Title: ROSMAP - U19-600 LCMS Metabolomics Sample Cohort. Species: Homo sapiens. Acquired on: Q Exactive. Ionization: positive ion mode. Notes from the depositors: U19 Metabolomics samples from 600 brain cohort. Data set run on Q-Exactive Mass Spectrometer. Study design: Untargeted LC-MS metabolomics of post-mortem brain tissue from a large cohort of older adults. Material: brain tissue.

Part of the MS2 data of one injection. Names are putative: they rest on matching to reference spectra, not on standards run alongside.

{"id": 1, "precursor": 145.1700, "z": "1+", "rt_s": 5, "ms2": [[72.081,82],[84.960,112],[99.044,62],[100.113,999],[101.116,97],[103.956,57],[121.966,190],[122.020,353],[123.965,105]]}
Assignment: Ion C8H21N2+, likely [M+H]+ of C8H20N2; structure open. Class: Organonitrogen compounds. Confidence 0.92.
Peak assignments: m/z 100.113 C6H14N+ loss of C2H7N; m/z 72.081 C4H10N+ loss of C4H11N

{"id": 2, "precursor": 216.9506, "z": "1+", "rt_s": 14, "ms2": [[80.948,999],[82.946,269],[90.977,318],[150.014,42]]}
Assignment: No confident match or formula.

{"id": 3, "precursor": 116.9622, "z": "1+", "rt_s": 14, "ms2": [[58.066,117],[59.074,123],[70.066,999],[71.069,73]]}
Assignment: Not annotated.

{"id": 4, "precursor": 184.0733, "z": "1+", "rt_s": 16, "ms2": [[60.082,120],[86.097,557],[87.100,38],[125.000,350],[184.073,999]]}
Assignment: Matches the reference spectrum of Phosphocholine. Formula C5H15NO4P, ion [M]+, structure C[N+](C)(C)CCOP(=O)(O)O. Belongs to Organonitrogen compounds.
Peak assignments: m/z 184.073 C5H15NO4P+ precursor; m/z 125.000 C2H6O4P+ loss of C3H9N; m/z 86.097 C5H12N+ loss of H3PO4; m/z 60.082 C3H10N+ protonated trimethylamine

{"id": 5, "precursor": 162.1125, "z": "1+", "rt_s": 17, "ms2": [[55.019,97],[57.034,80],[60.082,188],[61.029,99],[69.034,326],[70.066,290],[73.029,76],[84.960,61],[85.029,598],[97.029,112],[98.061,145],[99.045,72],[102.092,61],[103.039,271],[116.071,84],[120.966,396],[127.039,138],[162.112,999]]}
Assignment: The ion is C7H16NO3+. Confidence 1.00.
Peak assignments: m/z 162.112 C7H16NO3+ precursor; m/z 116.071 C5H10NO2+ loss of C2H6O; m/z 103.039 C4H7O3+ loss of C3H9N; m/z 102.092 C5H12NO+ loss of C2H4O2; m/z 99.045 C5H7O2+ loss of C2H9NO; m/z 98.061 C5H8NO+ loss of C2H8O2; m/z 85.029 C4H5O2+ loss of C3H11NO; m/z 73.029 C3H5O2+ loss of C4H11NO; m/z 70.066 C4H8N+ loss of C3H8O3; m/z 69.034 C4H5O+ loss of C3H11NO2; m/z 61.029 C2H5O2+ loss of C5H11NO; m/z 60.082 C3H10N+ loss of C4H6O3; m/z 57.034 C3H5O+ loss of C4H11NO2; m/z 55.019 C3H3O+ loss of C4H13NO2
